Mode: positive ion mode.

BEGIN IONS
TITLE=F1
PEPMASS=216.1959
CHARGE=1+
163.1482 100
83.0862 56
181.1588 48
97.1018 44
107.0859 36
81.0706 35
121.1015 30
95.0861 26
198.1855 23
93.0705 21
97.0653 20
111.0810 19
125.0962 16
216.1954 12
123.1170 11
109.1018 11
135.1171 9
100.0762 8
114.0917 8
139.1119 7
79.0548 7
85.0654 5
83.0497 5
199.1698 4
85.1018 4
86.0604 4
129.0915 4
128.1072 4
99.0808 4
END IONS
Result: Composition C12H26NO2+; not identified further. Confidence 1.00. Eluted at 6.8 min.
Peaks:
216.1954 C12H26NO2+ precursor
199.1698 C12H23O2+
198.1855 C12H24NO+
181.1588 C12H21O+
163.1482 C12H19+
139.1119 C9H15O+
135.1171 C10H15+
129.0915 C7H13O2+
123.1170 C9H15+
121.1015 C9H13+
114.0917 C6H12NO+
111.0810 C7H11O+
109.1018 C8H13+
107.0859 C8H11+
100.0762 C5H10NO+
97.1018 C7H13+
97.0653 C6H9O+
95.0861 C7H11+
93.0705 C7H9+
86.0604 C4H8NO+
85.1018 C6H13+
85.0654 C5H9O+
83.0862 C6H11+
83.0497 C5H7O+
81.0706 C6H9+
79.0548 C6H7+

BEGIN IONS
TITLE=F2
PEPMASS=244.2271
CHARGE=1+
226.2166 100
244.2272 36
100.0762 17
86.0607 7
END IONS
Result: Likely formula C14H29NO2 ([M+H]+, ion C14H30NO2+). Confidence 0.95. Eluted at 7.5 min.
Peaks:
244.2272 C14H30NO2+ precursor
226.2166 C14H28NO+
100.0762 C5H10NO+
86.0607 C4H8NO+

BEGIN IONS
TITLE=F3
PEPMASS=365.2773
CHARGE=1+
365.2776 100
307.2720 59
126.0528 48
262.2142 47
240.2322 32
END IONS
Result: Lauramidopropyl betaine, CCCCCCCCCCCC(=O)NCCC[N+](C)(C)CC(=O)[O-] or a close isomer (C19H38N2O3, [M+Na]+). Likely class: Carboxylic acids and derivatives. Confidence 0.94. Eluted at 8.5 min.
Peaks:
365.2776 C19H38N2NaO3+ precursor
307.2720 C17H36N2NaO+
262.2142 C15H29NNaO+
240.2322 C15H30NO+
126.0528 C4H9NNaO2+
Possible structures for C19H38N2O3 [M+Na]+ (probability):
Lauramidopropyl betaine, CCCCCCCCCCCC(=O)NCCC[N+](C)(C)CC(=O)[O-]: 94%
other: 6%

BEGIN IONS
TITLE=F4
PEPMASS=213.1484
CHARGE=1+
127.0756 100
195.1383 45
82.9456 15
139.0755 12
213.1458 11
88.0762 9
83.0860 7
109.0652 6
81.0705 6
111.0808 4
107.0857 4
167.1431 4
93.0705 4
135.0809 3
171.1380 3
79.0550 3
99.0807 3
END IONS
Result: Composition C12H21O3+; not identified further. Confidence 1.00. Eluted at 8.7 min.
Peaks:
195.1383 C12H19O2+
139.0755 C8H11O2+
127.0756 C7H11O2+
111.0808 C7H11O+
109.0652 C7H9O+
83.0860 C6H11+
81.0705 C6H9+

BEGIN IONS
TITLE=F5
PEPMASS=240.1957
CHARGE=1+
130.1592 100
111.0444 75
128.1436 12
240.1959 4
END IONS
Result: Likely formula C14H25NO2 ([M+H]+, ion C14H26NO2+). Confidence 0.92. Eluted at 8.7 min.
Peaks:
240.1959 C14H26NO2+ precursor
130.1592 C8H20N+
128.1436 C8H18N+
111.0444 C6H7O2+
Possible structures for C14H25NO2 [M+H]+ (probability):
[5-[(octylamino)methyl]furan-2-yl]methanol, CCCCCCCCNCc1ccc(CO)o1: 45%
[5-[(dibutylamino)methyl]furan-2-yl]methanol, CCCCN(CCCC)Cc1ccc(CO)o1: 24%
[5-[[bis(2-methylpropyl)amino]methyl]furan-2-yl]methanol, CC(C)CN(Cc1ccc(CO)o1)CC(C)C: 4%
other: 27%

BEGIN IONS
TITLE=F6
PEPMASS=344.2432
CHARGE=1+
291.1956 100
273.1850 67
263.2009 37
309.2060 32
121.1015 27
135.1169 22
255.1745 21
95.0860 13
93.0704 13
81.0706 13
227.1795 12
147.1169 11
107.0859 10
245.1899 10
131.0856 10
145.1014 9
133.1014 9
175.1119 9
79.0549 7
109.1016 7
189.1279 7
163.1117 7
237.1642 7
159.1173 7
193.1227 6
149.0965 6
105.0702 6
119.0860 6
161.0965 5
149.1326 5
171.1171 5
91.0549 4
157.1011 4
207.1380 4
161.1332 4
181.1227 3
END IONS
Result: Likely formula C18H30O5 ([M+NH4]+, ion C18H34NO5+). Confidence 0.98. Eluted at 9.0 min.
Peaks:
309.2060 C18H29O4+
291.1956 C18H27O3+
273.1850 C18H25O2+
263.2009 C17H27O2+
255.1745 C18H23O+
245.1899 C17H25O+
227.1795 C17H23+
189.1279 C13H17O+
175.1119 C12H15O+
171.1171 C13H15+
163.1117 C11H15O+
161.0965 C11H13O+
159.1173 C12H15+
157.1011 C12H13+
149.1326 C11H17+
149.0965 C10H13O+
147.1169 C11H15+
145.1014 C11H13+
135.1169 C10H15+
133.1014 C10H13+
131.0856 C10H11+
121.1015 C9H13+
119.0860 C9H11+
109.1016 C8H13+
107.0859 C8H11+
105.0702 C8H9+
95.0860 C7H11+
93.0704 C7H9+
91.0549 C7H7+
81.0706 C6H9+
79.0549 C6H7+

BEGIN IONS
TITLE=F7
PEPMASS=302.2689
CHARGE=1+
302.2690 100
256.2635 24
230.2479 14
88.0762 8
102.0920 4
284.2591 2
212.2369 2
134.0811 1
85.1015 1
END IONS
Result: Likely formula C17H35NO3 ([M+H]+, ion C17H36NO3+). Likely class: Carboxylic acids and derivatives. Confidence 0.76. Eluted at 9.1 min.
Peaks:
302.2690 C17H36NO3+ precursor
284.2591 C17H34NO2+
256.2635 C16H34NO+
230.2479 C14H32NO+
134.0811 C5H12NO3+
102.0920 C5H12NO+
88.0762 C4H10NO+
Possible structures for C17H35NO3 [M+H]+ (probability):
2-[dodecyl(2-hydroxyethyl)amino]propanoic acid, CCCCCCCCCCCCN(CCO)C(C)C(=O)O: 28%
other: 72%

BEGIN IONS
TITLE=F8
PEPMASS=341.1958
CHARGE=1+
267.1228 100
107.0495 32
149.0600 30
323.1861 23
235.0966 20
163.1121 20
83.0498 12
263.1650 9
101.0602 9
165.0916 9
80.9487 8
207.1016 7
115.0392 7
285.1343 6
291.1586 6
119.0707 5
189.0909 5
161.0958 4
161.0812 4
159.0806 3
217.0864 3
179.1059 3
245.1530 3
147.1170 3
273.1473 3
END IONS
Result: Composition C18H29O6+; not identified further. Confidence 0.99. Eluted at 9.3 min.
Peaks:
323.1861 C18H27O5+
285.1343 C14H21O6+
267.1228 C14H19O5+
263.1650 C16H23O3+
207.1016 C12H15O3+
165.0916 C10H13O2+
163.1121 C11H15O+
149.0600 C9H9O2+
119.0707 C5H11O3+
115.0392 C5H7O3+
107.0495 C7H7O+
101.0602 C5H9O2+
83.0498 C5H7O+

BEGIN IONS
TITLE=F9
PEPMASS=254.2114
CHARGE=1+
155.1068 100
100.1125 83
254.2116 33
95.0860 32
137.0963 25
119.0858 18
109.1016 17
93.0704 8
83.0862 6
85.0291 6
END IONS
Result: Composition C15H28NO2+; not identified further. Confidence 0.99. Eluted at 9.4 min.
Peaks:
254.2116 C15H28NO2+ precursor
155.1068 C9H15O2+
137.0963 C9H13O+
119.0858 C9H11+
109.1016 C8H13+
100.1125 C6H14N+
95.0860 C7H11+
93.0704 C7H9+
85.0291 C4H5O2+
83.0862 C6H11+

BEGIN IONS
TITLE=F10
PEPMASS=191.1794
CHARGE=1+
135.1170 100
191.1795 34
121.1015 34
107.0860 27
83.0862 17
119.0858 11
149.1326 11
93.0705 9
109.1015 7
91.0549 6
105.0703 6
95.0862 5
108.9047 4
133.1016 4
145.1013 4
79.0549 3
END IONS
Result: Composition C14H23+; not identified further. Confidence 1.00. Eluted at 9.4 min.
Peaks:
191.1795 C14H23+ precursor
149.1326 C11H17+
135.1170 C10H15+
121.1015 C9H13+
119.0858 C9H11+
109.1015 C8H13+
107.0860 C8H11+
105.0703 C8H9+
95.0862 C7H11+
93.0705 C7H9+
91.0549 C7H7+
83.0862 C6H11+

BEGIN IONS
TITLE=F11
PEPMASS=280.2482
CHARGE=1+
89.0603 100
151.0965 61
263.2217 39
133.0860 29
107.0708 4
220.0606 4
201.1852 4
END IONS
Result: Likely formula C14H30O4 ([M+NH4]+, ion C14H34NO4+). Likely class: Organooxygen compounds. Confidence 0.98. Eluted at 9.5 min.
Peaks:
263.2217 C14H31O4+
151.0965 C6H15O4+
107.0708 C4H11O3+
Possible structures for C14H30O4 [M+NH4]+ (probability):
2-[2-(2-octoxyethoxy)ethoxy]ethanol, CCCCCCCCOCCOCCOCCO: 43%
other: 57%

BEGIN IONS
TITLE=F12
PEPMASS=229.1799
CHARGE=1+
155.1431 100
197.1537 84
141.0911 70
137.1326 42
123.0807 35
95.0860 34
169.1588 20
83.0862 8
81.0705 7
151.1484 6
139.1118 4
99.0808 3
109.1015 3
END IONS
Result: Likely formula C13H24O3 ([M+H]+, ion C13H25O3+). Confidence 0.99. Eluted at 9.6 min.
Peaks:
197.1537 C12H21O2+
169.1588 C11H21O+
155.1431 C10H19O+
151.1484 C11H19+
141.0911 C8H13O2+
139.1118 C9H15O+
137.1326 C10H17+
123.0807 C8H11O+
95.0860 C7H11+
83.0862 C6H11+
81.0705 C6H9+

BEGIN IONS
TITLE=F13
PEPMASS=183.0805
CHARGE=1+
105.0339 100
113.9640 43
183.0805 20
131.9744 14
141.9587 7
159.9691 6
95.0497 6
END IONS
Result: Benzophenone, O=C(c1ccccc1)c1ccccc1; C13H10O, [M+H]+. No standard was run. Likely class: Benzene and substituted derivatives. Confidence 0.94. Eluted at 9.6 min.
Peaks:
183.0805 C13H11O+ precursor
105.0339 C7H5O+ benzoyl
95.0497 C6H7O+
Possible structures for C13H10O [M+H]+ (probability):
Benzophenone, O=C(c1ccccc1)c1ccccc1: 94%
other: 6%

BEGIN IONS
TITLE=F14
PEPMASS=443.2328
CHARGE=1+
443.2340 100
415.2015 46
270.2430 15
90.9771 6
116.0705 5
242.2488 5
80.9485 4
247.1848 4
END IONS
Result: Composition C28H31N2O3+; not identified further. Confidence 0.90. Eluted at 9.6 min.
Peaks:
443.2340 C28H31N2O3+ precursor
415.2015 C26H27N2O3+
116.0705 C5H10NO2+

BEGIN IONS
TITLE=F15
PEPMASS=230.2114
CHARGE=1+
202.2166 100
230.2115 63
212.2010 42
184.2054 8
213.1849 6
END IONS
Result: Likely formula C13H27NO2 ([M+H]+, ion C13H28NO2+). Confidence 0.98. Eluted at 9.6 min.
Peaks:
230.2115 C13H28NO2+ precursor
213.1849 C13H25O2+
212.2010 C13H26NO+
202.2166 C12H28NO+

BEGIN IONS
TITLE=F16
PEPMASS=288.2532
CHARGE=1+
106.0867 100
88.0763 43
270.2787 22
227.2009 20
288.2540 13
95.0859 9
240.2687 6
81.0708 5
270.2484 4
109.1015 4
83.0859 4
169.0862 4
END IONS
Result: Level 3: C16H33NO3 | [M+H]+ | Lauryl diethanolamide or isomer | CCCCCCCCCCCC(=O)N(CCO)CCO The spectrum does not place double bonds or branches. (Lipids and lipid-like molecules / Fatty Acyls). Eluted at 9.7 min.
Peaks:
288.2540 C16H34NO3+ precursor
227.2009 C14H27O2+
109.1015 C8H13+
106.0867 C4H12NO2+
95.0859 C7H11+
88.0763 C4H10NO+
83.0859 C6H11+
81.0708 C6H9+

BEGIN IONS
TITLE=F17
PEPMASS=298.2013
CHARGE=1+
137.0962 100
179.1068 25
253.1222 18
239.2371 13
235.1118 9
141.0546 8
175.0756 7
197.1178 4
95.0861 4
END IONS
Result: Likely formula C16H24O4 ([M+NH4]+, ion C16H28NO4+). Confidence 0.93. Eluted at 9.8 min.
Peaks:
197.1178 C11H17O3+
179.1068 C11H15O2+
141.0546 C7H9O3+
137.0962 C9H13O+

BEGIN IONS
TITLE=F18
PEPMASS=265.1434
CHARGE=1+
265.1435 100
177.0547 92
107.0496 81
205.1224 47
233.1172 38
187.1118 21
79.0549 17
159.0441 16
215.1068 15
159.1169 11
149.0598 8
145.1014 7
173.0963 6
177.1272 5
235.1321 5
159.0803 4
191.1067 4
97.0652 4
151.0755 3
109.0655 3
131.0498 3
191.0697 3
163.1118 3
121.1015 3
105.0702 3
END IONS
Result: Composition C15H21O4+; not identified further. Confidence 1.00. Eluted at 9.8 min.
Peaks:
265.1435 C15H21O4+ precursor
233.1172 C14H17O3+
215.1068 C14H15O2+
205.1224 C13H17O2+
191.1067 C12H15O2+
187.1118 C13H15O+
177.1272 C12H17O+
177.0547 C10H9O3+
173.0963 C12H13O+
159.1169 C12H15+
159.0803 C11H11O+
149.0598 C9H9O2+
145.1014 C11H13+
107.0496 C7H7O+
97.0652 C6H9O+
79.0549 C6H7+

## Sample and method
Acquired on: Q Exactive
Run details: run type: blank
Data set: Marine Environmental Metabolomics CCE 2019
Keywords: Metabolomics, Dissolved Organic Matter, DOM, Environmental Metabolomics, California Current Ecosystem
